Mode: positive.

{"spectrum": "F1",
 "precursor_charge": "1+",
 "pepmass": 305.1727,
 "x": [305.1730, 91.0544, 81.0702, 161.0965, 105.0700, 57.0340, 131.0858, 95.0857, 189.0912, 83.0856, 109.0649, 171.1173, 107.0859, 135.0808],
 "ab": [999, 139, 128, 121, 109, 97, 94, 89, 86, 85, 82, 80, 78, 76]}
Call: Ion formula C18H25O4+; adduct and structure open. Eluted at 213 s.
Annotated peaks: m/z 57.0340 C3H5O+; m/z 81.0702 C6H9+; m/z 83.0856 C6H11+; m/z 91.0544 C7H7+; m/z 95.0857 C7H11+; m/z 105.0700 C8H9+; m/z 107.0859 C8H11+; m/z 109.0649 C7H9O+; m/z 131.0858 C10H11+; m/z 135.0808 C9H11O+; m/z 161.0965 C11H13O+; m/z 171.1173 C13H15+; m/z 189.0912 C12H13O2+; m/z 305.1730 precursor

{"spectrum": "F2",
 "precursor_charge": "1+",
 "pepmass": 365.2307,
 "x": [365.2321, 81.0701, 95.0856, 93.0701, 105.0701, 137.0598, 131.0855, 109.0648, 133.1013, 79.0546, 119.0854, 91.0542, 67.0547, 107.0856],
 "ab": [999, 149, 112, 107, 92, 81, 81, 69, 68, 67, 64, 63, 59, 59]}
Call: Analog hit: 5-[5-(acetyloxymethyl)-1,2,4a-trimethyl-7-oxo-3,4,8,8a-tetrahydro-2H-naphthalen-1-yl]-3-methylpentanoic acid | CC(=O)OCC1=CC(=O)CC2C1(C)CCC(C)C2(C)CCC(C)CC(=O)O | [M+H]+ | delta -14.0157 | -CH2. (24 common, 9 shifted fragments) Formula C21H32O5, [M+H]+. Reads as one CH2 fewer (demethylated form or lower homolog). The scaffold is a hypothesis. Eluted at 217 s.
Annotated peaks: m/z 67.0547 C5H7+; m/z 79.0546 C6H7+; m/z 81.0701 C6H9+; m/z 91.0542 C7H7+; m/z 93.0701 C7H9+; m/z 95.0856 C7H11+; m/z 105.0701 C8H9+; m/z 107.0856 C8H11+; m/z 109.0648 C7H9O+; m/z 119.0854 C9H11+; m/z 131.0855 C10H11+; m/z 133.1013 C10H13+; m/z 365.2321 precursor

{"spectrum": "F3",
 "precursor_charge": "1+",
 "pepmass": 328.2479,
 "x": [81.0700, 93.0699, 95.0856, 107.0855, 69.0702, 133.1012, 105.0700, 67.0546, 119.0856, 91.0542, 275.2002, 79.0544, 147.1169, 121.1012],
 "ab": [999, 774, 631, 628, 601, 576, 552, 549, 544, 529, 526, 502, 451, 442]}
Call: Likely formula C18H30O4 ([M+NH4]+, ion C18H34NO4+). Eluted at 223 s.
Annotated peaks: m/z 67.0546 C5H7+; m/z 69.0702 C5H9+; m/z 79.0544 C6H7+; m/z 81.0700 C6H9+; m/z 91.0542 C7H7+; m/z 93.0699 C7H9+; m/z 95.0856 C7H11+; m/z 105.0700 C8H9+; m/z 107.0855 C8H11+; m/z 119.0856 C9H11+; m/z 121.1012 C9H13+; m/z 133.1012 C10H13+; m/z 147.1169 C11H15+; m/z 275.2002 C18H27O2+ loss of 2 H2O + NH3

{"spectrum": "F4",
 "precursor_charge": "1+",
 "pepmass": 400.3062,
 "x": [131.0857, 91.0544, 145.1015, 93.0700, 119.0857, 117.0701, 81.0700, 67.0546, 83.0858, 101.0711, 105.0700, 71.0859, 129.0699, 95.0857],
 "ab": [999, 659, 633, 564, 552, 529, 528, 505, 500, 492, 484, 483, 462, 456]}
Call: Tentative composition C22H42NO5+. Eluted at 214 s.
Annotated peaks: m/z 67.0546 C5H7+; m/z 71.0859 C5H11+; m/z 81.0700 C6H9+; m/z 83.0858 C6H11+; m/z 91.0544 C7H7+; m/z 93.0700 C7H9+; m/z 95.0857 C7H11+; m/z 105.0700 C8H9+; m/z 117.0701 C9H9+; m/z 119.0857 C9H11+; m/z 129.0699 C10H9+; m/z 131.0857 C10H11+; m/z 145.1015 C11H13+

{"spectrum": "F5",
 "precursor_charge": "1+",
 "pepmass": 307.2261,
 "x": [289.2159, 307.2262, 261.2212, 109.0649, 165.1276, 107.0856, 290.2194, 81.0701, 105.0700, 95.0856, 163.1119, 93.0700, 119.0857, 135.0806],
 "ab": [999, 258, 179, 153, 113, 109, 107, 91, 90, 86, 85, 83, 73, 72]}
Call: Ion formula C19H31O3+; adduct and structure open. Eluted at 210 s.
Annotated peaks: m/z 81.0701 C6H9+; m/z 93.0700 C7H9+; m/z 95.0856 C7H11+; m/z 105.0700 C8H9+; m/z 107.0856 C8H11+; m/z 109.0649 C7H9O+; m/z 119.0857 C9H11+; m/z 135.0806 C9H11O+; m/z 163.1119 C11H15O+; m/z 165.1276 C11H17O+; m/z 261.2212 C18H29O+ loss of CH2O2; m/z 289.2159 C19H29O2+ loss of H2O; m/z 307.2262 precursor

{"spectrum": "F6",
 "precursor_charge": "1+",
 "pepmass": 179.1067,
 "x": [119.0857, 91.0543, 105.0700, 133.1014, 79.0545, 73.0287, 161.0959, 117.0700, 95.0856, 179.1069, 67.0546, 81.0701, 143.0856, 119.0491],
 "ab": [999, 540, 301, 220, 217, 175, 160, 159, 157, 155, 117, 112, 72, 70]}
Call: Ion formula C11H15O2+; adduct and structure open. Eluted at 219 s.
Annotated peaks: m/z 67.0546 C5H7+; m/z 73.0287 C3H5O2+; m/z 79.0545 C6H7+; m/z 81.0701 C6H9+ loss of C5H6O2; m/z 91.0543 C7H7+ loss of C4H8O2; m/z 95.0856 C7H11+ loss of C4H4O2; m/z 105.0700 C8H9+ loss of C3H6O2; m/z 117.0700 C9H9+ loss of C2H6O2; m/z 119.0491 C8H7O+ loss of C3H8O; m/z 119.0857 C9H11+ loss of C2H4O2; m/z 133.1014 C10H13+ loss of CH2O2; m/z 143.0856 C11H11+ loss of 2 H2O; m/z 161.0959 C11H13O+ loss of H2O; m/z 179.1069 precursor

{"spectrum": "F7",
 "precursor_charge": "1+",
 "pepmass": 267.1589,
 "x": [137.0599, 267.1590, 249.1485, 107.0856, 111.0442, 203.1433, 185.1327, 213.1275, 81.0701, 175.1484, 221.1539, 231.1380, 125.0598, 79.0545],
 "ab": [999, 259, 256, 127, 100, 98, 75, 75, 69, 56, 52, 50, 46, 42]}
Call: Ion formula C15H23O4+; adduct and structure open. Eluted at 214 s.
Annotated peaks: m/z 79.0545 C6H7+; m/z 81.0701 C6H9+; m/z 107.0856 C8H11+; m/z 111.0442 C6H7O2+; m/z 125.0598 C7H9O2+; m/z 137.0599 C8H9O2+; m/z 175.1484 C13H19+ loss of C2H4O4; m/z 185.1327 C14H17+ loss of CH6O4; m/z 203.1433 C14H19O+ loss of CH2O2 + H2O; m/z 213.1275 C15H17O+ loss of 3 H2O; m/z 221.1539 C14H21O2+ loss of CH2O2; m/z 231.1380 C15H19O2+ loss of 2 H2O; m/z 249.1485 C15H21O3+ loss of H2O; m/z 267.1590 precursor

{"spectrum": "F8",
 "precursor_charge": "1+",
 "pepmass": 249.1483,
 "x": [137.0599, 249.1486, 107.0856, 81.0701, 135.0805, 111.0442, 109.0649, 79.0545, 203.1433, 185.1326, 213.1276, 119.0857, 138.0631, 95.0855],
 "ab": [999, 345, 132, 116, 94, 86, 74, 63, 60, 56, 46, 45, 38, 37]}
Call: Ion formula C15H21O3+; adduct and structure open. Co-elutes with F7, which gives this ion as a fragment: possibly formed in the source. Eluted at 213 s.
Annotated peaks: m/z 79.0545 C6H7+; m/z 81.0701 C6H9+; m/z 107.0856 C8H11+; m/z 109.0649 C7H9O+; m/z 111.0442 C6H7O2+; m/z 119.0857 C9H11+; m/z 135.0805 C9H11O+; m/z 137.0599 C8H9O2+; m/z 185.1326 C14H17+ loss of CH2O2 + H2O; m/z 203.1433 C14H19O+ loss of CH2O2; m/z 213.1276 C15H17O+ loss of 2 H2O; m/z 249.1486 precursor

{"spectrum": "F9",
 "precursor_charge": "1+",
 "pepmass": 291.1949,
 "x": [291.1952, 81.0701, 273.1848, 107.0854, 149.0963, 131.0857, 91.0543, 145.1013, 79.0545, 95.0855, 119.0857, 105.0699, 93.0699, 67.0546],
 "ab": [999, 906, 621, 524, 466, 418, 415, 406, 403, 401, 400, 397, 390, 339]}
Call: Ion formula C18H27O3+; adduct and structure open. Eluted at 221 s.
Annotated peaks: m/z 67.0546 C5H7+; m/z 79.0545 C6H7+; m/z 81.0701 C6H9+; m/z 91.0543 C7H7+; m/z 93.0699 C7H9+; m/z 95.0855 C7H11+; m/z 105.0699 C8H9+; m/z 107.0854 C8H11+; m/z 119.0857 C9H11+; m/z 131.0857 C10H11+; m/z 145.1013 C11H13+; m/z 149.0963 C10H13O+; m/z 273.1848 C18H25O2+ loss of H2O; m/z 291.1952 precursor

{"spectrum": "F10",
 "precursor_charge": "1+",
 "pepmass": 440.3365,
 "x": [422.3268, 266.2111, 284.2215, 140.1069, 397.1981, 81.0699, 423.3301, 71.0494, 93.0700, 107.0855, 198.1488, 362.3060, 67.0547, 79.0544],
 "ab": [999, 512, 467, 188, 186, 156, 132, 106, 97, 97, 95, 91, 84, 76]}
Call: Likely formula C25H45NO5 ([M+H]+, ion C25H46NO5+). Eluted at 222 s.
Annotated peaks: m/z 67.0547 C5H7+; m/z 71.0494 C4H7O+; m/z 79.0544 C6H7+; m/z 81.0699 C6H9+; m/z 93.0700 C7H9+; m/z 107.0855 C8H11+; m/z 140.1069 C8H14NO+; m/z 198.1488 C11H20NO2+; m/z 266.2111 C16H28NO2+; m/z 284.2215 C16H30NO3+; m/z 362.3060 C23H40NO2+ loss of C2H6O3; m/z 422.3268 C25H44NO4+ loss of H2O

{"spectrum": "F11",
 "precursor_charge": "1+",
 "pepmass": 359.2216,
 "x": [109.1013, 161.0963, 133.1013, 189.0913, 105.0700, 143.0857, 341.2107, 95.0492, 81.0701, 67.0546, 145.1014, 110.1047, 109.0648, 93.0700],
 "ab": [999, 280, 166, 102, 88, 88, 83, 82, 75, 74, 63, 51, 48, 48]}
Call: Ion formula C22H31O4+; adduct and structure open. Eluted at 218 s.
Annotated peaks: m/z 67.0546 C5H7+; m/z 81.0701 C6H9+; m/z 93.0700 C7H9+; m/z 95.0492 C6H7O+; m/z 105.0700 C8H9+; m/z 109.0648 C7H9O+; m/z 109.1013 C8H13+; m/z 133.1013 C10H13+; m/z 143.0857 C11H11+; m/z 145.1014 C11H13+; m/z 161.0963 C11H13O+; m/z 189.0913 C12H13O2+; m/z 341.2107 C22H29O3+ loss of H2O

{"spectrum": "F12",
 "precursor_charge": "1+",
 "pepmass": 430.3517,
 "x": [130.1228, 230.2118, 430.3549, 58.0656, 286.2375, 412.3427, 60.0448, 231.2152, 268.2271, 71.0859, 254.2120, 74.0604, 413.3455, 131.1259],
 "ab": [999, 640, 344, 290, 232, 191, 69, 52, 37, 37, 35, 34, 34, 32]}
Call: Tentative composition C24H48NO5+. Eluted at 212 s.
Annotated peaks: m/z 58.0656 C3H8N+; m/z 60.0448 C2H6NO+; m/z 130.1228 C7H16NO+; m/z 230.2118 C13H28NO2+; m/z 286.2375 C16H32NO3+; m/z 412.3427 C24H46NO4+ loss of H2O; m/z 430.3549 precursor

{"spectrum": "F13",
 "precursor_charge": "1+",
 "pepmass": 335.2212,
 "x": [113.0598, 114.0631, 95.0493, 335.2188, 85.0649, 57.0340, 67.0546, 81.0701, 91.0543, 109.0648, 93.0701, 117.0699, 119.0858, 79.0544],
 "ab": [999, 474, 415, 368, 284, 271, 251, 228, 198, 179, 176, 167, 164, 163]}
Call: Ion formula C20H31O4+; adduct and structure open. Eluted at 217 s.
Annotated peaks: m/z 57.0340 C3H5O+; m/z 67.0546 C5H7+; m/z 79.0544 C6H7+; m/z 81.0701 C6H9+; m/z 85.0649 C5H9O+; m/z 91.0543 C7H7+; m/z 93.0701 C7H9+; m/z 95.0493 C6H7O+; m/z 109.0648 C7H9O+; m/z 113.0598 C6H9O2+; m/z 117.0699 C9H9+; m/z 119.0858 C9H11+; m/z 335.2188 precursor

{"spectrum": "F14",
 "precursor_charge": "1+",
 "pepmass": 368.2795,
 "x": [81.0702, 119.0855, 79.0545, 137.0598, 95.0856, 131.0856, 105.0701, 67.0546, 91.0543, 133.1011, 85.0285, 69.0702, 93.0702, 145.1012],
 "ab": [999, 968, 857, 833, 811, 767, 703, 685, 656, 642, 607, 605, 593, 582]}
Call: Ion formula C21H38NO4+; adduct and structure open. Eluted at 220 s.
Annotated peaks: m/z 67.0546 C5H7+; m/z 69.0702 C5H9+; m/z 79.0545 C6H7+; m/z 81.0702 C6H9+; m/z 85.0285 C4H5O2+; m/z 91.0543 C7H7+; m/z 93.0702 C7H9+; m/z 95.0856 C7H11+; m/z 105.0701 C8H9+; m/z 119.0855 C9H11+; m/z 131.0856 C10H11+; m/z 133.1011 C10H13+; m/z 137.0598 C8H9O2+; m/z 145.1012 C11H13+

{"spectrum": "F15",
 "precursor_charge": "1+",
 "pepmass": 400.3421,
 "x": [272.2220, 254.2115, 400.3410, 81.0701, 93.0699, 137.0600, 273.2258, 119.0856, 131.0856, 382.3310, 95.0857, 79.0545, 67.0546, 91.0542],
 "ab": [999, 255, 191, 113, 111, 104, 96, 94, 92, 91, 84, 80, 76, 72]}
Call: Tentative composition C23H46NO4+. Eluted at 212 s.
Annotated peaks: m/z 67.0546 C5H7+; m/z 79.0545 C6H7+; m/z 81.0701 C6H9+; m/z 91.0542 C7H7+; m/z 93.0699 C7H9+; m/z 95.0857 C7H11+; m/z 119.0856 C9H11+; m/z 131.0856 C10H11+; m/z 137.0600 C8H9O2+; m/z 254.2115 C15H28NO2+; m/z 272.2220 C15H30NO3+; m/z 382.3310 C23H44NO3+ loss of H2O; m/z 400.3410 precursor

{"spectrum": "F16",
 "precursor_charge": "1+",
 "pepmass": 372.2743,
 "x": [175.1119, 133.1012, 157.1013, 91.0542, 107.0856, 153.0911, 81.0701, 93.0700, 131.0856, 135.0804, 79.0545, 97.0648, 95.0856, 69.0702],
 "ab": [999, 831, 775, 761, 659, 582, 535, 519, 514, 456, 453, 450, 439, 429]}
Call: Likely formula C20H34O5 ([M+NH4]+, ion C20H38NO5+). Eluted at 222 s.
Annotated peaks: m/z 69.0702 C5H9+; m/z 79.0545 C6H7+; m/z 81.0701 C6H9+; m/z 91.0542 C7H7+; m/z 93.0700 C7H9+; m/z 95.0856 C7H11+; m/z 97.0648 C6H9O+; m/z 107.0856 C8H11+; m/z 131.0856 C10H11+; m/z 133.1012 C10H13+; m/z 135.0804 C9H11O+; m/z 153.0911 C9H13O2+; m/z 157.1013 C12H13+; m/z 175.1119 C12H15O+

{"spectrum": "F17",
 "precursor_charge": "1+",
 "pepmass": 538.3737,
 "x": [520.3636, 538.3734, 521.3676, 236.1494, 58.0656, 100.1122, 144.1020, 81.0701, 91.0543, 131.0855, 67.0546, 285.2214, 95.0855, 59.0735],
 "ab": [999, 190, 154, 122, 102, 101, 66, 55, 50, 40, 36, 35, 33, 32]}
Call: Ion C30H52NO7+; neutral C30H51NO7, RDBE 6; structure open. Eluted at 220 s.
Annotated peaks: m/z 58.0656 C3H8N+; m/z 81.0701 C6H9+; m/z 91.0543 C7H7+; m/z 100.1122 C6H14N+; m/z 144.1020 C7H14NO2+; m/z 236.1494 C10H22NO5+; m/z 520.3636 C30H50NO6+ loss of H2O; m/z 538.3734 precursor

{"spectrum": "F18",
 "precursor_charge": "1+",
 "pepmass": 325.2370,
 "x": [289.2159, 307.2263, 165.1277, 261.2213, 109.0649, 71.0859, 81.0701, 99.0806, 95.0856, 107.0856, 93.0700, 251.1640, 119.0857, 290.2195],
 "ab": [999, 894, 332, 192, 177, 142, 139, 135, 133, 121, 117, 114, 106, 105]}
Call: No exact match. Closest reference: FA 18:2;O ([M+H]+ 297.2424), shifted by +27.9949 (+CO). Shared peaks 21, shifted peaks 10. Ion C19H33O4+, neutral C19H32O4. Treat the relationship as a lead only. Eluted at 210 s.
Annotated peaks: m/z 81.0701 C6H9+; m/z 93.0700 C7H9+; m/z 95.0856 C7H11+; m/z 99.0806 C6H11O+; m/z 107.0856 C8H11+; m/z 109.0649 C7H9O+; m/z 119.0857 C9H11+; m/z 165.1277 C11H17O+; m/z 251.1640 C15H23O3+ loss of C4H10O; m/z 261.2213 C18H29O+ loss of CH2O2 + H2O; m/z 289.2159 C19H29O2+ loss of 2 H2O; m/z 307.2263 C19H31O3+ loss of H2O

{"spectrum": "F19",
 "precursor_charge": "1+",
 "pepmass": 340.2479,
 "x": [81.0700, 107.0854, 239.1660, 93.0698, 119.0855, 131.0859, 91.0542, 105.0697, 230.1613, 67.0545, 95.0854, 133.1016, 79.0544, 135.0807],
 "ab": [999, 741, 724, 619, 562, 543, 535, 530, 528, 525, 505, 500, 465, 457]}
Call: Ion formula C19H34NO4+; adduct and structure open. Eluted at 222 s.
Annotated peaks: m/z 67.0545 C5H7+; m/z 79.0544 C6H7+; m/z 81.0700 C6H9+; m/z 91.0542 C7H7+; m/z 93.0698 C7H9+; m/z 95.0854 C7H11+; m/z 105.0697 C8H9+; m/z 107.0854 C8H11+; m/z 119.0855 C9H11+; m/z 131.0859 C10H11+; m/z 133.1016 C10H13+; m/z 135.0807 C9H11O+; m/z 239.1660 C17H21N+•

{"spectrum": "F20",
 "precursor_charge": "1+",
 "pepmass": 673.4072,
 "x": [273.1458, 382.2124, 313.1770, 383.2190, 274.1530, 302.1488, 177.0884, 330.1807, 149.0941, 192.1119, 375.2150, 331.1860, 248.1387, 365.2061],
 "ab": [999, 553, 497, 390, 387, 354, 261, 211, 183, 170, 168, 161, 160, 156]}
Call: Unassigned. Eluted at 214 s.

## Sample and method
Source given for the study: environmental samples
Mass spectrometer: Q Exactive
Preparation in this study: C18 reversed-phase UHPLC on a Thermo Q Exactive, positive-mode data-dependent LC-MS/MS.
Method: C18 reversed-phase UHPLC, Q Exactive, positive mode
Project: EMP 500 Metabolomics
Tags: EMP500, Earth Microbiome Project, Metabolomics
